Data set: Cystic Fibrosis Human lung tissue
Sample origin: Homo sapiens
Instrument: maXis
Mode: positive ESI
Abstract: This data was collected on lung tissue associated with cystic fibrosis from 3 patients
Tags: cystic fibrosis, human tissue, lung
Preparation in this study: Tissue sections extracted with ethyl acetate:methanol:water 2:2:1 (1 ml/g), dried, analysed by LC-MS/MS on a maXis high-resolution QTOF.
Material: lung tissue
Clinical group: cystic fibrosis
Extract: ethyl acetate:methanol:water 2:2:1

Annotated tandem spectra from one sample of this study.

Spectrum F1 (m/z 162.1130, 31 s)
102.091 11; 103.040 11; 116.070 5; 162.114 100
The ion is C7H16NO3+. Likely class: Organonitrogen compounds. (p = 1.00).
Peaks: 102.091 C5H12NO+ loss of C2H4O2; 103.040 C4H7O3+ loss of C3H9N; 116.070 C5H10NO2+ loss of C2H6O; 162.114 C7H16NO3+ (precursor)

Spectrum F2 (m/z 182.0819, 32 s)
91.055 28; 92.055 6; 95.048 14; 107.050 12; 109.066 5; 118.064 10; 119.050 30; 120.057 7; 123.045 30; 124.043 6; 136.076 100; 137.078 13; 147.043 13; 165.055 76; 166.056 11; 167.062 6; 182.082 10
C9H11NO3, seen as [M+H]+. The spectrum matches Tyrosine, O=C(O)C(N)Cc1ccc(O)cc1 (MSI level 2).
Peaks: 91.055 C7H7+ loss of C2H5NO3; 95.048 C6H7O+ loss of C3H5NO2; 107.050 C7H7O+ loss of C2H5NO2; 109.066 C7H9O+ loss of C2H3NO2; 118.064 C8H8N+ loss of CH2O2 + H2O; 119.050 C8H7O+ loss of CH5NO2; 123.045 C7H7O2+ loss of C2H5NO; 136.076 C8H10NO+ loss of CH2O2; 147.043 C9H7O2+ loss of H2O + NH3; 165.055 C9H9O3+ loss of NH3; 182.082 C9H12NO3+ (precursor)

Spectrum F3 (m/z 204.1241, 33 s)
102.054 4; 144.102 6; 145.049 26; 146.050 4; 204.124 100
The ion is C9H18NO4+. (p = 0.98).
Peaks: 102.054 C4H8NO2+; 144.102 C7H14NO2+ loss of C2H4O2; 145.049 C6H9O4+ loss of C3H9N; 204.124 C9H18NO4+ (precursor)

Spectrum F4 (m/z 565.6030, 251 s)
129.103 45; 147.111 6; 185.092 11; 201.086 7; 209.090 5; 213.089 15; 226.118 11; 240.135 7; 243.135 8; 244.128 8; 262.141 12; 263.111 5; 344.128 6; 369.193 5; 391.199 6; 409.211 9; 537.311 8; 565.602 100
Unassigned.

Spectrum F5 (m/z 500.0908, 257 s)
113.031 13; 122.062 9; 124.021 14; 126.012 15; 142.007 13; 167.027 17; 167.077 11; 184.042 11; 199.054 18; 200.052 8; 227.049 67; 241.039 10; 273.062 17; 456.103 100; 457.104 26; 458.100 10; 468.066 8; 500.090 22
Not annotated.

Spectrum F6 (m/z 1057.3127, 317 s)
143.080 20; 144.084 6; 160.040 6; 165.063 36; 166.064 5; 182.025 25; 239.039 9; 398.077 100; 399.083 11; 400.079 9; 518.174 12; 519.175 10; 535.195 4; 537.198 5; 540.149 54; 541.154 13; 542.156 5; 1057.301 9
The ion is C46H54N10NaO14S2+. (p = 0.95)

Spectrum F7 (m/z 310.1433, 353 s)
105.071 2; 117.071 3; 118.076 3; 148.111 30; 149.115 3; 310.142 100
Best structure, with high confidence: Fluoxetine, CNCCC(Oc1ccc(C(F)(F)F)cc1)c1ccccc1 (C17H18F3NO, [M+H]+). (p = 0.91).
Peaks: 148.111 C10H14N+; 310.142 C17H19F3NO+ (precursor)
Chance of each structure for C17H18F3NO [M+H]+: Fluoxetine, CNCCC(Oc1ccc(C(F)(F)F)cc1)c1ccccc1 0.91; none of these 0.09

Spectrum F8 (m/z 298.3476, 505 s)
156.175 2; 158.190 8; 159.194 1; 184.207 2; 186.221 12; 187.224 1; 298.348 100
The ion is C20H44N+. (p = 1.00).
Peaks: 156.175 C10H22N+; 158.190 C10H24N+; 184.207 C12H26N+; 186.221 C12H28N+; 298.348 C20H44N+ (precursor)

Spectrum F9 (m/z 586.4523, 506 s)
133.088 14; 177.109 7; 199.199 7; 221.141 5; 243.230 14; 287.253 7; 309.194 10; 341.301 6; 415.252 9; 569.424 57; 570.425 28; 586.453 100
The ion is C29H64NO10+. (p = 0.98).
Peaks: 243.230 C15H31O2+; 415.252 C18H39O10+; 569.424 C29H61O10+ loss of NH3; 586.453 C29H64NO10+ (precursor)

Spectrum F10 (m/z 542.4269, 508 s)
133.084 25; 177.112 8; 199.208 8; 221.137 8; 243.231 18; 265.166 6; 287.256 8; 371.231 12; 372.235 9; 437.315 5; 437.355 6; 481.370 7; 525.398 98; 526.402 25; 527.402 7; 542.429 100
Ion C27H60NO9+, likely [M+NH4]+ of C27H56O9; structure open. Likely class: Organooxygen compounds. (p = 0.99).
Peaks: 177.112 C8H17O4+; 221.137 C10H21O5+; 243.231 C15H31O2+; 265.166 C12H25O6+; 287.256 C17H35O3+; 481.370 C25H53O8+ loss of C2H7NO; 525.398 C27H57O9+ loss of NH3; 542.429 C27H60NO9+ (precursor)
Chance of each structure for C27H56O9 [M+NH4]+: CCCCCCCCCCCOCCOCCOCCOCCOCCOCCOCCOCCO 0.44; CC(C)CCCCCCCCOCCOCCOCCOCCOCCOCCOCCOCCO (in silico) 0.03; none of these 0.53

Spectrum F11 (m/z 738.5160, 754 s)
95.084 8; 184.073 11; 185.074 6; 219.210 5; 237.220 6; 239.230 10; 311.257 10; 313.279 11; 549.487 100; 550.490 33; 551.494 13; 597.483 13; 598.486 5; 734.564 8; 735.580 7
No annotation.

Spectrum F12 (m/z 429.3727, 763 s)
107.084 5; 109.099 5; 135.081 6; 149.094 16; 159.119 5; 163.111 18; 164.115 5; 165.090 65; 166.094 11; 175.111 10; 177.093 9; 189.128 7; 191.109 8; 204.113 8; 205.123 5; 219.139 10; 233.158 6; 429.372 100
The ion is C29H49O2+. (p = 0.98).
Peaks: 107.084 C8H11+; 135.081 C9H11O+; 163.111 C11H15O+; 165.090 C10H13O2+; 175.111 C12H15O+; 177.093 C11H13O2+; 189.128 C13H17O+; 205.123 C13H17O2+; 219.139 C14H19O2+; 429.372 C29H49O2+ (precursor)
Chance of each structure for C29H48O2 [M+H]+: Cc1c(C)c2c(c(C)c1O)CCC(C)(C=CCC(C)CCCC(C)CCCC(C)C)O2 0.26; none of these 0.74

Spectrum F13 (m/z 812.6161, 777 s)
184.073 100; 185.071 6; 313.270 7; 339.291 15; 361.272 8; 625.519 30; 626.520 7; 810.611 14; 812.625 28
Level 3: PC 38:3 | C46H86NO8P | [M+H]+.
Peaks: 339.291 C21H39O3+; 361.272 C23H37O3+; 625.519 C34H74O7P+; 812.625 C46H87NO8P+ (precursor)

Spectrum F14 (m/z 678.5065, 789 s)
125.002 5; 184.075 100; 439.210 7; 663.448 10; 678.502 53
Ion C36H73NO8P+, likely [M+H]+ of C36H72NO8P; structure open. Likely class: Glycerophospholipids. (p = 0.94)

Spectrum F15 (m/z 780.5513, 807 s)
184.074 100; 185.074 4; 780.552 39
Level 3: PC 36:5 | C44H78NO8P | [M+H]+.

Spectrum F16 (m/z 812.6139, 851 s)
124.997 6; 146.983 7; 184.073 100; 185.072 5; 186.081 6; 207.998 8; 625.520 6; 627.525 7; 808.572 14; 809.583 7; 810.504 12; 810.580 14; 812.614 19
[M+H]+ of PC 38:3, C46H86NO8P. (p = 1.00).
Peaks: 625.520 C34H74O7P+; 812.614 C46H87NO8P+ (precursor)

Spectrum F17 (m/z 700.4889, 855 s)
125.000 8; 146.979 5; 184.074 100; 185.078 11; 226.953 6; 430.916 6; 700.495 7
Ion C38H71NO8P+, likely [M+H]+ of C38H70NO8P; structure open. (p = 0.98)

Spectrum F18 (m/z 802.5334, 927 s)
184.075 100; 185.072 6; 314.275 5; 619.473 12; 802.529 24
The ion is C44H78NNaO8P+. Likely class: Glycerophospholipids. This ion alone may not settle the call. (p = 0.96)

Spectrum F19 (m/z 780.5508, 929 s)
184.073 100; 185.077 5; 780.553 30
PC 36:5, C44H78NO8P, [M+H]+; phosphatidylcholine by its class-specific fragments. Only the total of carbons and double bonds is known.

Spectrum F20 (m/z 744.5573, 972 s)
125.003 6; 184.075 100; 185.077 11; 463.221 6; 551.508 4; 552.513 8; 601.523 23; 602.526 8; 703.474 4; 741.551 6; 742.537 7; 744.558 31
The ion is C41H79NO8P+. Likely class: Glycerophospholipids. (p = 0.99).
Peaks: 552.513 C38H66NO+; 601.523 C39H69O4+; 744.558 C41H79NO8P+ (precursor)

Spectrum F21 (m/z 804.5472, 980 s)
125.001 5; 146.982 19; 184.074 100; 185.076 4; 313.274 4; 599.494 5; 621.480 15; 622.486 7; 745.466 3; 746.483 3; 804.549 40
The ion is C44H80NNaO8P+. (p = 0.98).
Peaks: 146.982 C2H5NaO4P+; 804.549 C44H80NNaO8P+ (precursor)

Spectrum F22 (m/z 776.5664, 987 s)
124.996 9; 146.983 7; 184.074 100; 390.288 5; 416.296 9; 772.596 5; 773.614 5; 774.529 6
Ion C45H79NO7P+, likely [M+H]+ of C45H78NO7P; structure open. (p = 0.92).
Peaks: 146.983 C4H4O4P+

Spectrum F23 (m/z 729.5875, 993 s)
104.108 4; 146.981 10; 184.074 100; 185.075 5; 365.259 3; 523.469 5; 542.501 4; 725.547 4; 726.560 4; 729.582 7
[M+H]+ of SM 36:2;O2, C41H81N2O6P. (p = 0.98).
Peaks: 104.108 C5H14NO+

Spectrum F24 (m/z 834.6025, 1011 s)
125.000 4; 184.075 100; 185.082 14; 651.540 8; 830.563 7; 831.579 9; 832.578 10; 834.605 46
Level 3: PC 40:6 | C48H84NO8P | [M+H]+.
Peaks: 651.540 C43H71O4+; 834.605 C48H85NO8P+ (precursor)
